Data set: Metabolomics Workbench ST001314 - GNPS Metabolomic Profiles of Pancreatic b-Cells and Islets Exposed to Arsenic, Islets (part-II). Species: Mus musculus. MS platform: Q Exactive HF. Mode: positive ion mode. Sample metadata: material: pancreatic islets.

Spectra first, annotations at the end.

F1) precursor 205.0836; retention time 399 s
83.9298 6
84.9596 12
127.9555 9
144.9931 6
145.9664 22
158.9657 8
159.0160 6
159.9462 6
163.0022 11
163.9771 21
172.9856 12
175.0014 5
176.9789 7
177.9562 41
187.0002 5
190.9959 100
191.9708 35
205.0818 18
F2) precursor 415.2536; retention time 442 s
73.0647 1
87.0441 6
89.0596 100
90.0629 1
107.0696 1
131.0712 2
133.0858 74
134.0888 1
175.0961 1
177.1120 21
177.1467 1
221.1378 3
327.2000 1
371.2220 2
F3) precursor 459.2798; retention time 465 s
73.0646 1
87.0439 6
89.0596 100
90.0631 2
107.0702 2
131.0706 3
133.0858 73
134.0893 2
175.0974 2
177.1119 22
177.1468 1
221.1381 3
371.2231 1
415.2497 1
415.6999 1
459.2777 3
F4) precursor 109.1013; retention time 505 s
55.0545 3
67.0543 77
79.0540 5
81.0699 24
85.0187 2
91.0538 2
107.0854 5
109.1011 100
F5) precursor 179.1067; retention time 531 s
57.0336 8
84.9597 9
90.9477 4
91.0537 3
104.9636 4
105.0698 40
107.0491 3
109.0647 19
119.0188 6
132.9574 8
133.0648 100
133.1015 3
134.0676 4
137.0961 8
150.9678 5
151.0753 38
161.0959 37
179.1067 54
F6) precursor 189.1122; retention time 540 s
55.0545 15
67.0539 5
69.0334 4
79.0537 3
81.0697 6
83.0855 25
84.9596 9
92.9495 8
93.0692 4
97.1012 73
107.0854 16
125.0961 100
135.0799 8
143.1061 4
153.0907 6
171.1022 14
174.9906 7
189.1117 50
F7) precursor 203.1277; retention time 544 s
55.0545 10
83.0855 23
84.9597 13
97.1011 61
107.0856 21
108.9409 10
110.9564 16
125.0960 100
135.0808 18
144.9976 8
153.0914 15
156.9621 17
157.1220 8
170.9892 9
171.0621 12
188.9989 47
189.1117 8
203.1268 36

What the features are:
F1 (205.0836): Unassigned.
F2 (415.2536): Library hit: Nonaethylene glycol; C18H38O10; [M+H]+; OCCOCCOCCOCCOCCOCCOCCOCCOCCO. Compound class: Organic oxygen compounds > Organooxygen compounds.
Assigned peaks: 327.2000 = C14H31O8+ (piece *OCCOCCOCCOCCOCCOCCOCCO); 221.1378 = C10H21O5+ (piece *CCOCCOCCOCCOCCO); 177.1120 = C8H17O4+ (piece *CCOCCOCCOCCO); 175.0961 = C8H15O4+; 133.0858 = C6H13O3+ (piece *CCOCCOCCO); 107.0696 = C4H11O3+ (piece *OCCOCCO); 89.0596 = C4H9O2+ (piece *CCOCCO); 87.0441 = C4H7O2+
F3 (459.2798): Formula C20H42O11, ion [M+H]+. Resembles decaethylene glycol (OCCOCCOCCOCCOCCOCCOCCOCCOCCOCCO) but not peak for peak; possibly an isomer. Compound class: Organic oxygen compounds > Organooxygen compounds.
Assigned peaks: 459.2777 = C20H43O11+ precursor; 221.1381 = C10H21O5+; 177.1119 = C8H17O4+; 133.0858 = C6H13O3+; 131.0706 = C6H11O3+; 107.0702 = C4H11O3+; 89.0596 = C4H9O2+; 87.0439 = C4H7O2+
F4 (109.1013): The ion is C8H13+.
Assigned peaks: 109.1011 = C8H13+ precursor; 81.0699 = C6H9+ loss of C2H4; 79.0540 = C6H7+ loss of C2H6; 67.0543 = C5H7+ loss of C3H6; 55.0545 = C4H7+ loss of C4H6
F5 (179.1067): Ion C11H15O2+, likely [M+H]+ of C11H14O2; structure open.
Assigned peaks: 179.1067 = C11H15O2+ precursor; 161.0959 = C11H13O+ loss of H2O; 151.0753 = C9H11O2+ loss of C2H4; 137.0961 = C9H13O+ loss of C2H2O; 133.0648 = C9H9O+ loss of C2H6O; 109.0647 = C7H9O+ loss of C4H6O; 105.0698 = C8H9+ loss of C3H6O2; 57.0336 = C3H5O+
F6 (189.1122): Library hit: Azelaic acid; C9H16O4; [M+H]+; O=C(O)CCCCCCCC(=O)O. Shorthand FA 9:1;O2. Compound class: Lipids and lipid-like molecules > Fatty Acyls.
Assigned peaks: 189.1117 = C9H17O4+ precursor; 171.1022 = C9H15O3+ loss of H2O; 153.0907 = C9H13O2+ loss of 2 H2O; 143.1061 = C8H15O2+ loss of CH2O2; 135.0799 = C9H11O+ loss of 3 H2O; 125.0961 = C8H13O+ loss of CH2O2 + H2O; 107.0854 = C8H11+ loss of CH6O4; 97.1012 = C7H13+ loss of C2H4O4; 93.0692 = C7H9+ loss of C2H8O4; 83.0855 = C6H11+; 81.0697 = C6H9+; 79.0537 = C6H7+; 69.0334 = C4H5O+; 67.0539 = C5H7+; 55.0545 = C4H7+
F7 (203.1277): The ion is C10H19O4+. May be an in-source fragment.
Assigned peaks: 203.1268 = C10H19O4+ precursor; 189.1117 = C9H17O4+ loss of CH2; 157.1220 = C9H17O2+ loss of CH2O2; 153.0914 = C9H13O2+ loss of CH6O2; 135.0808 = C9H11O+ loss of CH8O3; 125.0960 = C8H13O+ loss of C2H6O3; 107.0856 = C8H11+ loss of C2H8O4; 97.1011 = C7H13+; 83.0855 = C6H11+; 55.0545 = C4H7+
